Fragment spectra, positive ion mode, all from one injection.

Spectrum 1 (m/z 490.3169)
- 256.0965 (100) [C15H14NO3+]
- 230.0799 (40) [C13H12NO3+]
- 274.1068 (36) [C15H16NO4+]
- 228.1009 (35) [C14H14NO2+]
- 202.0861 (35) [C12H12NO2+]
- 216.0650 (25) [C12H10NO3+]
- 246.1115 (23) [C14H16NO3+]
- 220.0947 (23) [C12H14NO3+]
- 123.1165 (14) [C9H15+]
- 248.0904 (14) [C13H14NO4+]
- 178.0854 (13) [C10H12NO2+]
- 109.1014 (12) [C8H13+]
- 296.1274 (11)
- 298.1421 (10)
- 218.0808 (8) [C12H12NO3+]
- 286.1425 (8) [C17H20NO3+]
- 107.0849 (5)
- 454.2948 (4) [C28H40NO4+ loss of 2 H2O]
Annotation: C28H43NO6, [M+H]+: c1(=O)c(C2CCC(C)C(C(C)=CC(C)CC(C)CC)O2)c(O)c(C2(O)CCC(=O)CC2O)cn1C or an isomer (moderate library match). RT 702 s.

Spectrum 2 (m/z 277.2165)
- 105.0699 (100) [C8H9+]
- 107.0851 (99) [C8H11+]
- 119.0848 (46) [C9H11+]
- 117.0690 (34) [C9H9+]
- 107.0488 (16) [C7H7O+]
- 133.1006 (14)
- 109.0647 (12) [C7H9O+]
- 143.0850 (12) [C11H11+]
- 103.0526 (11)
- 128.0613 (10) [C10H8+•]
- 121.0642 (10) [C8H9O+]
- 109.1014 (10) [C8H13+]
- 131.0854 (9) [C10H11+]
- 179.1062 (8) [C11H15O2+ loss of C7H14]
- 163.1110 (7) [C11H15O+]
- 145.1017 (7)
- 121.0999 (7)
- 119.0470 (6)
Annotation: The ion is C18H29O2+. Class: Prenol lipids. Confidence 1.00. RT 702 s.

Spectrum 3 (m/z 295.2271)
- 105.0696 (100) [C8H9+]
- 107.0850 (48) [C8H11+]
- 119.0847 (43) [C9H11+]
- 109.1011 (31) [C8H13+]
- 151.1114 (29) [C10H15O+]
- 107.0488 (22) [C7H7O+]
- 109.0645 (20) [C7H9O+]
- 117.0691 (17) [C9H9+]
- 129.0695 (14) [C10H9+]
- 133.1010 (12)
- 143.0850 (11) [C11H11+]
- 131.0854 (10) [C10H11+]
- 163.1111 (10) [C11H15O+]
- 121.1005 (9)
- 128.0614 (7)
- 145.1004 (7) [C11H13+]
- 111.0799 (6) [C7H11O+]
- 123.0803 (5) [C8H11O+]
Annotation: C18H31O3+; most likely C18H30O3 as [M+H]+. No structure assigned. Confidence 0.98. RT 702 s.

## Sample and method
Sample origin: Oldenlandia diffusa
Acquired on: 6545 Q-TOF LC/MS
Preparation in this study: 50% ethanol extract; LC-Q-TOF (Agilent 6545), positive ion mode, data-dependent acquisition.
Extract: 50% ethanol
Material: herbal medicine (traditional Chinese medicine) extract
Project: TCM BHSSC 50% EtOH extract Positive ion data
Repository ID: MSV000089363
